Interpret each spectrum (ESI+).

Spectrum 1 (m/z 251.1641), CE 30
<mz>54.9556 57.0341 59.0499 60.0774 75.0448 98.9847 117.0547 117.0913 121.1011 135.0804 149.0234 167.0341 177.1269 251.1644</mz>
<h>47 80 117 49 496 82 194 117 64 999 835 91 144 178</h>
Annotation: Ion formula C15H23O3+; adduct and structure open. Possibly formed in the source. Retention 3.6 min.
Fragment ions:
- 57.0341 = C3H5O+
- 59.0499 = C3H7O+
- 75.0448 = C3H7O2+
- 117.0547 = C5H9O3+
- 117.0913 = C6H13O2+
- 121.1011 = C9H13+
- 135.0804 = C9H11O+
- 177.1269 = C12H17O+ loss of C3H6O2
- 251.1644 = C15H23O3+ (precursor)

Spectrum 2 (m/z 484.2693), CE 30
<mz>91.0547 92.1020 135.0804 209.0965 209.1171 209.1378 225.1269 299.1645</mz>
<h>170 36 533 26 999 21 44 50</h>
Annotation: C28H38NO6+; most likely C28H34O6 as [M+NH4]+. No structure assigned. Class: Benzene and substituted derivatives. Retention 3.6 min.
Ranked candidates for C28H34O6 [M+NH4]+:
- 0.22 CC(C)(c1ccc(OCC(O)CO)cc1)c1ccc(OCC(O)COCc2ccccc2)cc1 (in silico)
- 0.78 something else
Fragment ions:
- 91.0547 = C7H7+
- 135.0804 = C9H11O+
- 209.1171 = C12H17O3+
- 299.1645 = C19H23O3+

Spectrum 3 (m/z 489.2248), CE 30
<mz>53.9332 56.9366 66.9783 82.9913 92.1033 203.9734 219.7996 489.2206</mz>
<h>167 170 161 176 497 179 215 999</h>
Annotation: Unknown. Retention 3.6 min.

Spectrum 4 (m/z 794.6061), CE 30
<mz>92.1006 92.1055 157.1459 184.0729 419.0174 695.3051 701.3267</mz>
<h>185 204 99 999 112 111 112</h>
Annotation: Level 3: PC O-38:5 | C46H84NO7P | [M+H]+. Sum composition; the individual chains are not resolved. Retention 3.6 min.
Fragment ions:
- 184.0729 = C5H15NO4P+

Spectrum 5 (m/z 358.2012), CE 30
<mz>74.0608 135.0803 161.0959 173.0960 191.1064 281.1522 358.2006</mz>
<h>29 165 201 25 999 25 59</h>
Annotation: Ion formula C21H28NO4+; adduct and structure open. Retention 3.6 min.
Fragment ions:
- 135.0803 = C9H11O+
- 161.0959 = C11H13O+
- 191.1064 = C12H15O2+
- 358.2006 = C21H28NO4+ (precursor)

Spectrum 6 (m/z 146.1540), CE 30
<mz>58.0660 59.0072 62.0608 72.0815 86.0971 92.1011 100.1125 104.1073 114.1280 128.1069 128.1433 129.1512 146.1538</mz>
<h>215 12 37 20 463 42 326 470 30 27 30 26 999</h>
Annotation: C8H20NO+; most likely C8H19NO as [M+H]+. No structure assigned. Class: Organonitrogen compounds. Retention 3.6 min.
Ranked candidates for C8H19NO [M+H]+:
- 0.31 N-ethyl-N-propylpropan-1-amine oxide, CCC[N+]([O-])(CC)CCC
- 0.06 CCCC[N+](C)([O-])CCC (in silico)
- 0.63 something else
Fragment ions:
- 58.0660 = C3H8N+ loss of C5H12O
- 62.0608 = C2H8NO+ loss of C6H12
- 72.0815 = C4H10N+ loss of C4H10O
- 86.0971 = C5H12N+ loss of C3H8O
- 100.1125 = C6H14N+ loss of C2H6O
- 104.1073 = C5H14NO+ loss of C3H6
- 114.1280 = C7H16N+ loss of CH4O
- 128.1433 = C8H18N+ loss of H2O
- 146.1538 = C8H20NO+ (precursor)

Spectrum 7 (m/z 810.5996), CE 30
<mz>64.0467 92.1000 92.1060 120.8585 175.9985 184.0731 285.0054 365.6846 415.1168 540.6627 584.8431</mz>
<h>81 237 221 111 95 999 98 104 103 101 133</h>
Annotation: phosphatidylcholine; PC 38:4; C46H84NO8P; [M+H]+. Retention 3.6 min.
Fragment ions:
- 184.0731 = C5H15NO4P+

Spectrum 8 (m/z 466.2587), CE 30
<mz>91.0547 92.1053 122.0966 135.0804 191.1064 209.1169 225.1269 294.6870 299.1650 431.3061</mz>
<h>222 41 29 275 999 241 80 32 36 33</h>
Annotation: C28H36NO5+; most likely C28H32O5 as [M+NH4]+. No structure assigned. Class: Benzene and substituted derivatives. Retention 3.7 min.
Ranked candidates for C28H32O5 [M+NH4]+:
- 0.19 CC(C)(c1ccc(OCC(O)COCc2ccccc2)cc1)c1ccc(OCC2CO2)cc1 (in silico)
- 0.81 something else
Fragment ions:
- 91.0547 = C7H7+
- 135.0804 = C9H11O+
- 191.1064 = C12H15O2+
- 209.1169 = C12H17O3+

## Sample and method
Species: Homo sapiens
Mass spectrometer: Thermo Q Exactive Orbitrap
Method: lipidomics, positive mode
Material: cultured CD34+-derived reticulocytes
Extract: MeOH:MeCN:H2O (5:3:2)
Data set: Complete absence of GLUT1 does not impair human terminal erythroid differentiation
